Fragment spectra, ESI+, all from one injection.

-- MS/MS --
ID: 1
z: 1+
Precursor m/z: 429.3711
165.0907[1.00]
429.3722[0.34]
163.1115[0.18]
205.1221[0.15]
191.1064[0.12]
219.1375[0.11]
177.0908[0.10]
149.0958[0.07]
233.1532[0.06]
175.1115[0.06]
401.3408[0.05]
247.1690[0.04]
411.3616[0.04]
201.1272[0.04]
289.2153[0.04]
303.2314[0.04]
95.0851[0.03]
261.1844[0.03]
Composition C29H49O2+; not identified further. Class: Prenol lipids. Confidence 0.99. RT = 1591 s.
Peaks: 149.0958: C10H13O+ | 163.1115: C11H15O+ | 165.0907: C10H13O2+ | 175.1115: C12H15O+ | 177.0908: C11H13O2+ | 191.1064: C12H15O2+ | 205.1221: C13H17O2+ | 219.1375: C14H19O2+ | 233.1532: C15H21O2+ | 247.1690: C16H23O2+ | 401.3408: C27H45O2+ loss of C2H4 | 429.3722: C29H49O2+ (precursor)

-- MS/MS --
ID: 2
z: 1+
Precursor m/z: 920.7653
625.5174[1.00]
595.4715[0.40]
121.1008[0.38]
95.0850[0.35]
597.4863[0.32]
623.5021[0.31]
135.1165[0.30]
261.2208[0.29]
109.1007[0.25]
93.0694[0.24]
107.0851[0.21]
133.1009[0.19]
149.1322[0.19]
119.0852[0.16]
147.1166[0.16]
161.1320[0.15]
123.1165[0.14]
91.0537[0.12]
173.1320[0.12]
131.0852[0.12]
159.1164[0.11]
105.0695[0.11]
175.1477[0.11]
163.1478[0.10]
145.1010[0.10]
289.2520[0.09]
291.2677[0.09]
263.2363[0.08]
Lipid: TG 56:8 (C59H98O6, [M+NH4]+). RT = 1605 s.
Peaks: 91.0537: C7H7+ | 93.0694: C7H9+ | 95.0850: C7H11+ | 105.0695: C8H9+ | 107.0851: C8H11+ | 109.1007: C8H13+ | 119.0852: C9H11+ | 121.1008: C9H13+ | 123.1165: C9H15+ | 131.0852: C10H11+ | 133.1009: C10H13+ | 135.1165: C10H15+ | 145.1010: C11H13+ | 147.1166: C11H15+ | 149.1322: C11H17+ | 159.1164: C12H15+ | 161.1320: C12H17+ | 163.1478: C12H19+ | 173.1320: C13H17+ | 175.1477: C13H19+ | 261.2208: C18H29O+ | 263.2363: C18H31O+ | 289.2520: C20H33O+ | 291.2677: C20H35O+ | 595.4715: C39H63O4+ | 597.4863: C39H65O4+ | 623.5021: C41H67O4+ | 625.5174: C41H69O4+

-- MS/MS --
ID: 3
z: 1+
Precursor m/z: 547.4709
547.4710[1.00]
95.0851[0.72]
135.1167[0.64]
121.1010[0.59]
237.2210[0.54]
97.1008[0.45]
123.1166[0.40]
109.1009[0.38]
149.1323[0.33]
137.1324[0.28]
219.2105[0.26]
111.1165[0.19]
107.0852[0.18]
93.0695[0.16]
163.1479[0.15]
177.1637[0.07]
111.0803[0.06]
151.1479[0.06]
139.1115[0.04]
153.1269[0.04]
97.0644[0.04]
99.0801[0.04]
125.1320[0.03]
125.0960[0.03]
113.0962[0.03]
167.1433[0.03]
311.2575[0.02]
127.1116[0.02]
Composition C35H63O4+; not identified further. Class: Glycerolipids. Confidence 0.97. RT = 1608 s.
Peaks: 93.0695: C7H9+ | 95.0851: C7H11+ | 97.0644: C6H9O+ | 97.1008: C7H13+ | 99.0801: C6H11O+ | 107.0852: C8H11+ | 109.1009: C8H13+ | 111.0803: C7H11O+ | 111.1165: C8H15+ | 113.0962: C7H13O+ | 121.1010: C9H13+ | 123.1166: C9H15+ | 125.0960: C8H13O+ | 125.1320: C9H17+ | 135.1167: C10H15+ | 137.1324: C10H17+ | 139.1115: C9H15O+ | 149.1323: C11H17+ | 151.1479: C11H19+ | 153.1269: C10H17O+ | 163.1479: C12H19+ | 177.1637: C13H21+ | 219.2105: C16H27+ | 237.2210: C16H29O+ | 547.4710: C35H63O4+ (precursor)

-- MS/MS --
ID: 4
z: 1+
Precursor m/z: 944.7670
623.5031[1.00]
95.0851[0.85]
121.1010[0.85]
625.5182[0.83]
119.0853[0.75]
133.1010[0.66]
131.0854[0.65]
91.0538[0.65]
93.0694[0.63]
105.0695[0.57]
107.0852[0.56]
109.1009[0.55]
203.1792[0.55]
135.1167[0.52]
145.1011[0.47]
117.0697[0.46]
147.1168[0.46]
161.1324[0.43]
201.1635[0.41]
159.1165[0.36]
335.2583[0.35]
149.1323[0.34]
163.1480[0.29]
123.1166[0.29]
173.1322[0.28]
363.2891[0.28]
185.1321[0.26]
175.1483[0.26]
triacylglycerol; TG 58:10; C61H98O6; [M+NH4]+. RT = 1601 s.
Peaks: 91.0538: C7H7+ | 93.0694: C7H9+ | 95.0851: C7H11+ | 105.0695: C8H9+ | 107.0852: C8H11+ | 109.1009: C8H13+ | 117.0697: C9H9+ | 119.0853: C9H11+ | 121.1010: C9H13+ | 123.1166: C9H15+ | 131.0854: C10H11+ | 133.1010: C10H13+ | 135.1167: C10H15+ | 145.1011: C11H13+ | 147.1168: C11H15+ | 149.1323: C11H17+ | 159.1165: C12H15+ | 161.1324: C12H17+ | 163.1480: C12H19+ | 173.1322: C13H17+ | 175.1483: C13H19+ | 185.1321: C14H17+ | 201.1635: C15H21+ | 203.1792: C15H23+ | 335.2583: C21H35O3+ | 363.2891: C23H39O3+ | 623.5031: C41H67O4+ | 625.5182: C41H69O4+

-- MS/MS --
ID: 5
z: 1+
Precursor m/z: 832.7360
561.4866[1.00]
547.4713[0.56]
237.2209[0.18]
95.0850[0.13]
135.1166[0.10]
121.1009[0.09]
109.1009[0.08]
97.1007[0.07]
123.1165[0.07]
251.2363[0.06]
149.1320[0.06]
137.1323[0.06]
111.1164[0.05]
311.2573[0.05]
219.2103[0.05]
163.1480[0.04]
triacylglycerol; TG 49:3; C52H94O6; [M+NH4]+. Only the total of carbons and double bonds is known. RT = 1620 s.
Peaks: 95.0850: C7H11+ | 97.1007: C7H13+ | 109.1009: C8H13+ | 111.1164: C8H15+ | 121.1009: C9H13+ | 123.1165: C9H15+ | 135.1166: C10H15+ | 137.1323: C10H17+ | 149.1320: C11H17+ | 163.1480: C12H19+ | 219.2103: C16H27+ | 237.2209: C16H29O+ | 251.2363: C17H31O+ | 311.2573: C19H35O3+ | 547.4713: C35H63O4+ | 561.4866: C36H65O4+

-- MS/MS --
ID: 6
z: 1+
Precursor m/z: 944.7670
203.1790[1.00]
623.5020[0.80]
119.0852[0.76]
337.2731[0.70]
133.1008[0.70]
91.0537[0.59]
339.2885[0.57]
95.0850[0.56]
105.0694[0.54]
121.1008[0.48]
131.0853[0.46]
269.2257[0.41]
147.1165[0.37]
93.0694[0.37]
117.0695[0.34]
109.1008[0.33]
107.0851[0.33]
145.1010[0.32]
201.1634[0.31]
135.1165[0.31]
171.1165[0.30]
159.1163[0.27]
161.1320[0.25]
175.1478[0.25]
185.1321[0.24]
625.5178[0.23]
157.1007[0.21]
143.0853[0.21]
Ion formula probably C61H102NO6+. RT = 1610 s.
Peaks: 91.0537: C7H7+ | 93.0694: C7H9+ | 95.0850: C7H11+ | 105.0694: C8H9+ | 107.0851: C8H11+ | 109.1008: C8H13+ | 117.0695: C9H9+ | 119.0852: C9H11+ | 121.1008: C9H13+ | 131.0853: C10H11+ | 133.1008: C10H13+ | 135.1165: C10H15+ | 143.0853: C11H11+ | 145.1010: C11H13+ | 147.1165: C11H15+ | 157.1007: C12H13+ | 159.1163: C12H15+ | 161.1320: C12H17+ | 171.1165: C13H15+ | 175.1478: C13H19+ | 185.1321: C14H17+ | 201.1634: C15H21+ | 203.1790: C15H23+ | 269.2257: C20H29+ | 337.2731: C21H37O3+ | 339.2885: C21H39O3+ | 623.5020: C41H67O4+ | 625.5178: C41H69O4+

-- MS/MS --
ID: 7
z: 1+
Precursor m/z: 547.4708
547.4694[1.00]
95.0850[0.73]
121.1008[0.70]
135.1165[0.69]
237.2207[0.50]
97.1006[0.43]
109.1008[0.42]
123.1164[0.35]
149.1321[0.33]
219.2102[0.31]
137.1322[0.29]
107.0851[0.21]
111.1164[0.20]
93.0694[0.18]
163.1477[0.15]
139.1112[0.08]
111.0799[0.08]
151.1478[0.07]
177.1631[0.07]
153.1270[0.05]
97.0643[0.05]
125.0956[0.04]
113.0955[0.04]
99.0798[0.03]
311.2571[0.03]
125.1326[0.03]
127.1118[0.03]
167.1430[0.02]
Composition C35H63O4+; not identified further. Class: Glycerolipids. Confidence 0.97. RT = 1618 s.
Peaks: 93.0694: C7H9+ | 95.0850: C7H11+ | 97.0643: C6H9O+ | 97.1006: C7H13+ | 99.0798: C6H11O+ | 107.0851: C8H11+ | 109.1008: C8H13+ | 111.0799: C7H11O+ | 111.1164: C8H15+ | 113.0955: C7H13O+ | 121.1008: C9H13+ | 123.1164: C9H15+ | 125.0956: C8H13O+ | 135.1165: C10H15+ | 137.1322: C10H17+ | 139.1112: C9H15O+ | 149.1321: C11H17+ | 151.1478: C11H19+ | 153.1270: C10H17O+ | 163.1477: C12H19+ | 177.1631: C13H21+ | 219.2102: C16H27+ | 237.2207: C16H29O+ | 311.2571: C19H35O3+ | 547.4694: C35H63O4+ (precursor)

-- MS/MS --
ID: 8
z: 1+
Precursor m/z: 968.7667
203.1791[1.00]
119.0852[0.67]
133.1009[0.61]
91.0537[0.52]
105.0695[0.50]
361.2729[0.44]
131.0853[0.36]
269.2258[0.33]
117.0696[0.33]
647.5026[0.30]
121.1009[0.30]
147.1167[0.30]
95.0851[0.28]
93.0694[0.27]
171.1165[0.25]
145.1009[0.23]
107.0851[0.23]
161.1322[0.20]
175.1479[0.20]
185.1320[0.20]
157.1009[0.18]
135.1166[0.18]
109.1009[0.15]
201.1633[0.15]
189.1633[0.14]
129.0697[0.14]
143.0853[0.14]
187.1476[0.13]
triacylglycerol; TG 60:12; C63H98O6; [M+NH4]+. Only the total of carbons and double bonds is known. RT = 1595 s.
Peaks: 91.0537: C7H7+ | 93.0694: C7H9+ | 95.0851: C7H11+ | 105.0695: C8H9+ | 107.0851: C8H11+ | 109.1009: C8H13+ | 117.0696: C9H9+ | 119.0852: C9H11+ | 121.1009: C9H13+ | 129.0697: C10H9+ | 131.0853: C10H11+ | 133.1009: C10H13+ | 135.1166: C10H15+ | 143.0853: C11H11+ | 145.1009: C11H13+ | 147.1167: C11H15+ | 157.1009: C12H13+ | 161.1322: C12H17+ | 171.1165: C13H15+ | 175.1479: C13H19+ | 185.1320: C14H17+ | 187.1476: C14H19+ | 189.1633: C14H21+ | 201.1633: C15H21+ | 203.1791: C15H23+ | 269.2258: C20H29+ | 361.2729: C23H37O3+ | 647.5026: C43H67O4+

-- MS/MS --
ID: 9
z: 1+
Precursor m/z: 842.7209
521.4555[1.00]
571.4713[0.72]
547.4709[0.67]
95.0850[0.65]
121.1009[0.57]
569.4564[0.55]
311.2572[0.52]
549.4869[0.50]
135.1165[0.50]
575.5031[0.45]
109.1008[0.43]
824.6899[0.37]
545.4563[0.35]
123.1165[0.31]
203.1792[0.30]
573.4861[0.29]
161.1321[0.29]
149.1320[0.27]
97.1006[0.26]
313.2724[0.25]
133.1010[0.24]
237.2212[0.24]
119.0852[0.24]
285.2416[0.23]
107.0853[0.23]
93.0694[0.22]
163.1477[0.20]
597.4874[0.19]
[M+NH4]+ of TG 50:5, C53H92O6 (rule-based lipid annotation). RT = 1607 s.
Peaks: 93.0694: C7H9+ | 95.0850: C7H11+ | 97.1006: C7H13+ | 107.0853: C8H11+ | 109.1008: C8H13+ | 119.0852: C9H11+ | 121.1009: C9H13+ | 123.1165: C9H15+ | 133.1010: C10H13+ | 135.1165: C10H15+ | 149.1320: C11H17+ | 161.1321: C12H17+ | 163.1477: C12H19+ | 203.1792: C15H23+ | 237.2212: C16H29O+ | 285.2416: C17H33O3+ | 311.2572: C19H35O3+ | 313.2724: C19H37O3+ | 521.4555: C33H61O4+ | 545.4563: C35H61O4+ | 547.4709: C35H63O4+ | 549.4869: C35H65O4+ | 569.4564: C37H61O4+ | 571.4713: C37H63O4+ | 573.4861: C37H65O4+ | 575.5031: C37H67O4+ | 597.4874: C39H65O4+ | 824.6899: C53H92O6+•

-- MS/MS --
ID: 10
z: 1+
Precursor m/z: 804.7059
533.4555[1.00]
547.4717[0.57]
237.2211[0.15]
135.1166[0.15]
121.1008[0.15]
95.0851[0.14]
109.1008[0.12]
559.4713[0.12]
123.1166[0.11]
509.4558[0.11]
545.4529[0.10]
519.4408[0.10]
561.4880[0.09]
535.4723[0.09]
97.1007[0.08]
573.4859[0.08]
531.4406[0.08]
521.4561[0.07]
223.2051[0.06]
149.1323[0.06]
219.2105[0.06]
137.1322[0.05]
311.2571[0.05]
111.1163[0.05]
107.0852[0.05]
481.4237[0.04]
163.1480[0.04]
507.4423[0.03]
triacylglycerol; TG 47:3; C50H90O6; [M+NH4]+. RT = 1599 s.
Peaks: 95.0851: C7H11+ | 97.1007: C7H13+ | 107.0852: C8H11+ | 109.1008: C8H13+ | 111.1163: C8H15+ | 121.1008: C9H13+ | 123.1166: C9H15+ | 135.1166: C10H15+ | 137.1322: C10H17+ | 149.1323: C11H17+ | 219.2105: C16H27+ | 223.2051: C15H27O+ | 237.2211: C16H29O+ | 311.2571: C19H35O3+ | 509.4558: C32H61O4+ | 519.4408: C33H59O4+ | 521.4561: C33H61O4+ | 531.4406: C34H59O4+ | 533.4555: C34H61O4+ | 535.4723: C34H63O4+ | 545.4529: C35H61O4+ | 547.4717: C35H63O4+ | 559.4713: C36H63O4+ | 561.4880: C36H65O4+ | 573.4859: C37H65O4+

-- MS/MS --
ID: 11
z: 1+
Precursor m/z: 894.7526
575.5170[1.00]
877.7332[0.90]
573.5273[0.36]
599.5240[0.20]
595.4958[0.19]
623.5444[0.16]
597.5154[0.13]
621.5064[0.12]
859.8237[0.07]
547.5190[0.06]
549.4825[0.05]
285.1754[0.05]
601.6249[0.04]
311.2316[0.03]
Composition C57H100NO6+; not identified further. Class: Glycerolipids. Confidence 0.91. RT = 1618 s.
Peaks: 573.5273: C41H67N+• | 575.5170: C41H67O+ | 595.4958: C39H65NO3+• | 599.5240: C36H71O6+ | 621.5064: C38H69O6+

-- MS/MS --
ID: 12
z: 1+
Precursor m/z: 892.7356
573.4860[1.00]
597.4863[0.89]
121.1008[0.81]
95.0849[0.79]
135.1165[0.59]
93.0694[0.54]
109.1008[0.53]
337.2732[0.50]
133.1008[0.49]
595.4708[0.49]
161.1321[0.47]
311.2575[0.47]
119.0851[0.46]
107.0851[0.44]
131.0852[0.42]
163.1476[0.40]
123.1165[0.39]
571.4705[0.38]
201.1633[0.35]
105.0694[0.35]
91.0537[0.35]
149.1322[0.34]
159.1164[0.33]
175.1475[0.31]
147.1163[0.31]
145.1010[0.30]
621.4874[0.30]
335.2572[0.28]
triacylglycerol; TG 54:8; C57H94O6; [M+NH4]+. Sum composition; the individual chains are not resolved. RT = 1589 s.
Peaks: 91.0537: C7H7+ | 93.0694: C7H9+ | 95.0849: C7H11+ | 105.0694: C8H9+ | 107.0851: C8H11+ | 109.1008: C8H13+ | 119.0851: C9H11+ | 121.1008: C9H13+ | 123.1165: C9H15+ | 131.0852: C10H11+ | 133.1008: C10H13+ | 135.1165: C10H15+ | 145.1010: C11H13+ | 147.1163: C11H15+ | 149.1322: C11H17+ | 159.1164: C12H15+ | 161.1321: C12H17+ | 163.1476: C12H19+ | 175.1475: C13H19+ | 201.1633: C15H21+ | 311.2575: C19H35O3+ | 335.2572: C21H35O3+ | 337.2732: C21H37O3+ | 571.4705: C37H63O4+ | 573.4860: C37H65O4+ | 595.4708: C39H63O4+ | 597.4863: C39H65O4+ | 621.4874: C41H65O4+

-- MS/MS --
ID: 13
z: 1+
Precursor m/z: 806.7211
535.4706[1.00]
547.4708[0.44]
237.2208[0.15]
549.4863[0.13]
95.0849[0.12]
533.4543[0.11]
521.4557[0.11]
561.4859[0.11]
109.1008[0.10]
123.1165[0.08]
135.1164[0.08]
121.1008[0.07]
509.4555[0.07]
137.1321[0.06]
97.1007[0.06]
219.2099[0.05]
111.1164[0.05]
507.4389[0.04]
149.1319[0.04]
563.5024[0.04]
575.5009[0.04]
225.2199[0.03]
Lipid: TG 47:2 (C50H92O6, [M+NH4]+). Sum composition; the individual chains are not resolved. RT = 1627 s.
Peaks: 95.0849: C7H11+ | 97.1007: C7H13+ | 109.1008: C8H13+ | 111.1164: C8H15+ | 121.1008: C9H13+ | 123.1165: C9H15+ | 135.1164: C10H15+ | 137.1321: C10H17+ | 149.1319: C11H17+ | 219.2099: C16H27+ | 237.2208: C16H29O+ | 507.4389: C32H59O4+ | 509.4555: C32H61O4+ | 521.4557: C33H61O4+ | 533.4543: C34H61O4+ | 535.4706: C34H63O4+ | 547.4708: C35H63O4+ | 549.4863: C35H65O4+ | 561.4859: C36H65O4+

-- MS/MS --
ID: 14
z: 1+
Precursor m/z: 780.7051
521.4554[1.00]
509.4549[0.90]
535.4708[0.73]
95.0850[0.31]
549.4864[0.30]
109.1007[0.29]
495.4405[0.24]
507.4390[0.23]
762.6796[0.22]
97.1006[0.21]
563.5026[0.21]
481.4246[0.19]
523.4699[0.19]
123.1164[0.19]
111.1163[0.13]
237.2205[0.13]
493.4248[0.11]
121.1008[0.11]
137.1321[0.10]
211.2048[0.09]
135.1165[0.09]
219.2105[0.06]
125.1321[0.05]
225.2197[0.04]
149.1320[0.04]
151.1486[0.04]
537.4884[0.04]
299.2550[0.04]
Level 3: TG 45:1 | C48H90O6 | [M+NH4]+. RT = 1620 s.
Peaks: 95.0850: C7H11+ | 97.1006: C7H13+ | 109.1007: C8H13+ | 111.1163: C8H15+ | 121.1008: C9H13+ | 123.1164: C9H15+ | 125.1321: C9H17+ | 135.1165: C10H15+ | 137.1321: C10H17+ | 149.1320: C11H17+ | 211.2048: C14H27O+ | 219.2105: C16H27+ | 237.2205: C16H29O+ | 481.4246: C30H57O4+ | 493.4248: C31H57O4+ | 495.4405: C31H59O4+ | 507.4390: C32H59O4+ | 509.4549: C32H61O4+ | 521.4554: C33H61O4+ | 523.4699: C33H63O4+ | 535.4708: C34H63O4+ | 549.4864: C35H65O4+ | 563.5026: C36H67O4+

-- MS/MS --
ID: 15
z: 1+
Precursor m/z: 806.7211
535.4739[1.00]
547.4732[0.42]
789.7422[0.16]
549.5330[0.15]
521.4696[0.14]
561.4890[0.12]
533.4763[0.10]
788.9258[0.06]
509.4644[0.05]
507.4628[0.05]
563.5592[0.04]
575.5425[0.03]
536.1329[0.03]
Level 3: TG 47:2 | C50H92O6 | [M+NH4]+. Sum composition; the individual chains are not resolved. RT = 1627 s.
Peaks: 533.4763: C31H65O6+

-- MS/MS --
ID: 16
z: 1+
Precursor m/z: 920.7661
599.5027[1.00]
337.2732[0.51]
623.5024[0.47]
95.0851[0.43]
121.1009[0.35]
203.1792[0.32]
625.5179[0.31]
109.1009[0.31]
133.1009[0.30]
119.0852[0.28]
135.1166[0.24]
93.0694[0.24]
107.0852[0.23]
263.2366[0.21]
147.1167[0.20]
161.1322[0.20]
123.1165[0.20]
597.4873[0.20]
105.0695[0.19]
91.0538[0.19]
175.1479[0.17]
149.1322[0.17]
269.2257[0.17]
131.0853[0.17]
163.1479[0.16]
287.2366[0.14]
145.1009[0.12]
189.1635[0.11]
[M+NH4]+ of TG 56:8, C59H98O6 (rule-based lipid annotation). RT = 1614 s.
Peaks: 91.0538: C7H7+ | 93.0694: C7H9+ | 95.0851: C7H11+ | 105.0695: C8H9+ | 107.0852: C8H11+ | 109.1009: C8H13+ | 119.0852: C9H11+ | 121.1009: C9H13+ | 123.1165: C9H15+ | 131.0853: C10H11+ | 133.1009: C10H13+ | 135.1166: C10H15+ | 145.1009: C11H13+ | 147.1167: C11H15+ | 149.1322: C11H17+ | 161.1322: C12H17+ | 163.1479: C12H19+ | 175.1479: C13H19+ | 189.1635: C14H21+ | 203.1792: C15H23+ | 263.2366: C18H31O+ | 269.2257: C20H29+ | 287.2366: C20H31O+ | 337.2732: C21H37O3+ | 597.4873: C39H65O4+ | 599.5027: C39H67O4+ | 623.5024: C41H67O4+ | 625.5179: C41H69O4+

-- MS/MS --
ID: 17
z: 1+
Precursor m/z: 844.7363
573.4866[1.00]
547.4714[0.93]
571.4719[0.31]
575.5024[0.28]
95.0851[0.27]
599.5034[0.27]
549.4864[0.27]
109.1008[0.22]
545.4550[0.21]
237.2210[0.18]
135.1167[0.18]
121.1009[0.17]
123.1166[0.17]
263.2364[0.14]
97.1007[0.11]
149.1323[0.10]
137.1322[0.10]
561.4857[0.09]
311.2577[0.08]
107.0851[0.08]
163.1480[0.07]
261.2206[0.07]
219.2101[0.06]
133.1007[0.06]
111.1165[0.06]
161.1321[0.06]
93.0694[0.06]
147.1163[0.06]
[M+NH4]+ of TG 50:4, C53H94O6 (rule-based lipid annotation). RT = 1623 s.
Peaks: 93.0694: C7H9+ | 95.0851: C7H11+ | 97.1007: C7H13+ | 107.0851: C8H11+ | 109.1008: C8H13+ | 111.1165: C8H15+ | 121.1009: C9H13+ | 123.1166: C9H15+ | 133.1007: C10H13+ | 135.1167: C10H15+ | 137.1322: C10H17+ | 147.1163: C11H15+ | 149.1323: C11H17+ | 161.1321: C12H17+ | 163.1480: C12H19+ | 219.2101: C16H27+ | 237.2210: C16H29O+ | 261.2206: C18H29O+ | 263.2364: C18H31O+ | 311.2577: C19H35O3+ | 545.4550: C35H61O4+ | 547.4714: C35H63O4+ | 549.4864: C35H65O4+ | 561.4857: C36H65O4+ | 571.4719: C37H63O4+ | 573.4866: C37H65O4+ | 575.5024: C37H67O4+ | 599.5034: C39H67O4+

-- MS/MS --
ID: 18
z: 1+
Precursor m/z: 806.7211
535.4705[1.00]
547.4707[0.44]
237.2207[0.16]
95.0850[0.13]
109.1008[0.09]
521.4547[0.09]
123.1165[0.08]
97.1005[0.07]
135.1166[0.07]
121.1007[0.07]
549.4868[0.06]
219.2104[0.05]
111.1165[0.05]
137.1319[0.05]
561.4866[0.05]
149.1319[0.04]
Lipid: TG 47:2 (C50H92O6, [M+NH4]+). RT = 1618 s.
Peaks: 95.0850: C7H11+ | 97.1005: C7H13+ | 109.1008: C8H13+ | 111.1165: C8H15+ | 121.1007: C9H13+ | 123.1165: C9H15+ | 135.1166: C10H15+ | 137.1319: C10H17+ | 219.2104: C16H27+ | 237.2207: C16H29O+ | 521.4547: C33H61O4+ | 535.4705: C34H63O4+ | 547.4707: C35H63O4+ | 549.4868: C35H65O4+ | 561.4866: C36H65O4+

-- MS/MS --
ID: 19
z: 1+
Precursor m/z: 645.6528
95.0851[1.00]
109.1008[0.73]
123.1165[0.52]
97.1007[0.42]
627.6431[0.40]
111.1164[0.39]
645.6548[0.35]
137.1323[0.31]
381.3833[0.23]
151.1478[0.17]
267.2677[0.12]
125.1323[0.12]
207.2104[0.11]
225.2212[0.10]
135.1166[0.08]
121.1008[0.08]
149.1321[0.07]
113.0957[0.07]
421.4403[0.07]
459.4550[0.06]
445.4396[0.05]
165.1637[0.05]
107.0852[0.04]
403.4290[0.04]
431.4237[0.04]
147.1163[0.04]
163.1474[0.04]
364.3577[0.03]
Composition C44H85O2+; not identified further. Confidence 0.99. RT = 1603 s.
Peaks: 95.0851: C7H11+ | 97.1007: C7H13+ | 107.0852: C8H11+ | 109.1008: C8H13+ | 111.1164: C8H15+ | 113.0957: C7H13O+ | 121.1008: C9H13+ | 123.1165: C9H15+ | 125.1323: C9H17+ | 135.1166: C10H15+ | 137.1323: C10H17+ | 149.1321: C11H17+ | 151.1478: C11H19+ | 165.1637: C12H21+ | 207.2104: C15H27+ | 225.2212: C15H29O+ | 267.2677: C18H35O+ | 421.4403: C29H57O+ | 445.4396: C31H57O+ | 459.4550: C32H59O+ | 627.6431: C44H83O+ loss of H2O | 645.6548: C44H85O2+ (precursor)

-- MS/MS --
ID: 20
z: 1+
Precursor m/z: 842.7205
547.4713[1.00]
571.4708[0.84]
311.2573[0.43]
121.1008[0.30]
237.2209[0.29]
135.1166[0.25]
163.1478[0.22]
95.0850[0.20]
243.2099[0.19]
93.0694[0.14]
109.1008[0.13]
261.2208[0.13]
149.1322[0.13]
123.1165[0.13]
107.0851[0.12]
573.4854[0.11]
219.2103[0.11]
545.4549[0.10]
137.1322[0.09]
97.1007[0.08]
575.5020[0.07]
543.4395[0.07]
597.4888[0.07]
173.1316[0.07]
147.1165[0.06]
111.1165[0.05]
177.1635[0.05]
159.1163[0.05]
Lipid: TG 50:5 (C53H92O6, [M+NH4]+). RT = 1596 s.
Peaks: 93.0694: C7H9+ | 95.0850: C7H11+ | 97.1007: C7H13+ | 107.0851: C8H11+ | 109.1008: C8H13+ | 111.1165: C8H15+ | 121.1008: C9H13+ | 123.1165: C9H15+ | 135.1166: C10H15+ | 137.1322: C10H17+ | 147.1165: C11H15+ | 149.1322: C11H17+ | 159.1163: C12H15+ | 163.1478: C12H19+ | 173.1316: C13H17+ | 177.1635: C13H21+ | 219.2103: C16H27+ | 237.2209: C16H29O+ | 243.2099: C18H27+ | 261.2208: C18H29O+ | 311.2573: C19H35O3+ | 543.4395: C35H59O4+ | 545.4549: C35H61O4+ | 547.4713: C35H63O4+ | 571.4708: C37H63O4+ | 573.4854: C37H65O4+ | 575.5020: C37H67O4+

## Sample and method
Source given for the study: soil microbial community
Instrument: LTQ Orbitrap Velos Pro
This injection: method: LC-MS/MS positive mode, reversed-phase lipidomics; treatment: rewetting with water to 19% gravimetric water; time: 180 min after wet-up; material: arid grassland soil
Project: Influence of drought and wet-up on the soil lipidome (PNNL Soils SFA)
